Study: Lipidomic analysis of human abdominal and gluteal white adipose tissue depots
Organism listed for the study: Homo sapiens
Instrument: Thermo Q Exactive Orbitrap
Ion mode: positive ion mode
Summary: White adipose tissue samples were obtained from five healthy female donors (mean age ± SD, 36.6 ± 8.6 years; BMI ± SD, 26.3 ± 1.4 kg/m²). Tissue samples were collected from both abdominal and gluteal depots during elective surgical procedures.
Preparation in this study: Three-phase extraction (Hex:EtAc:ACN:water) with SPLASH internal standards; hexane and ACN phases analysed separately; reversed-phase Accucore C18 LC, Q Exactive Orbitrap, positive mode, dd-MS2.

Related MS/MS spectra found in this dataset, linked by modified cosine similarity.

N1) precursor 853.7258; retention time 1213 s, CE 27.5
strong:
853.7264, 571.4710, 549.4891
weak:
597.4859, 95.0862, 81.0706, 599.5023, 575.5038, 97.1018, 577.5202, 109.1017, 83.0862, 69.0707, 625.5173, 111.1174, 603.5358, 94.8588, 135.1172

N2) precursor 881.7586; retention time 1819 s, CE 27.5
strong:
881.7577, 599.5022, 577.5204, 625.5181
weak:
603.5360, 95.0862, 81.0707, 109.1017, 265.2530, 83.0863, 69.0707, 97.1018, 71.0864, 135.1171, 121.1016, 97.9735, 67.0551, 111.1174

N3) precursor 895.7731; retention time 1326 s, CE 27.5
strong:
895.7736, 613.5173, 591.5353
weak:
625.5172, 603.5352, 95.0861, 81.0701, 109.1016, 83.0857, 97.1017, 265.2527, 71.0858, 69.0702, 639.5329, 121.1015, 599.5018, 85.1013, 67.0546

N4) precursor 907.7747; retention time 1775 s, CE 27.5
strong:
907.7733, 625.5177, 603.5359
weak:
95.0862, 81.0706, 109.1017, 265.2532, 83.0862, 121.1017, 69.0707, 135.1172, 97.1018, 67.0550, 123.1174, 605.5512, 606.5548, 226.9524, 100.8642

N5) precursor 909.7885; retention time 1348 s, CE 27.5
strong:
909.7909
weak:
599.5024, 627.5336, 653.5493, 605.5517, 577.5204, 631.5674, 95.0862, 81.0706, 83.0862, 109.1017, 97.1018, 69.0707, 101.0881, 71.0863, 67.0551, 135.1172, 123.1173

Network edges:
N3 vs N1: delta m/z 42.0473, +C3H6
N3 vs N2: delta m/z 14.0145, +CH2
N5 vs N1: delta m/z 56.0628, +C4H8
N4 vs N2: delta m/z 26.0161, +C2H2

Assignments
N3: Likely formula C56H104O6 ([M+Na]+, ion C56H104NaO6+). Likely class: Glycerolipids.
N1: Likely formula C53H98O6 ([M+Na]+, ion C53H98NaO6+).
N2: Likely formula C55H102O6 ([M+Na]+, ion C55H102NaO6+). Likely class: Glycerolipids.
N5: Main product ions: 653.5493 C41H74NaO4+, 627.5336 C39H72NaO4+, 599.5024 C37H68NaO4+, 95.0862 C7H11+, 83.0862 C6H11+, 81.0706 C6H9+. Composition C57H106NaO6+; not identified further. Likely class: Glycerolipids.
N4: Tentative: TG 54:3 (C57H104O6, [M+Na]+). Only the total of carbons and double bonds is known.
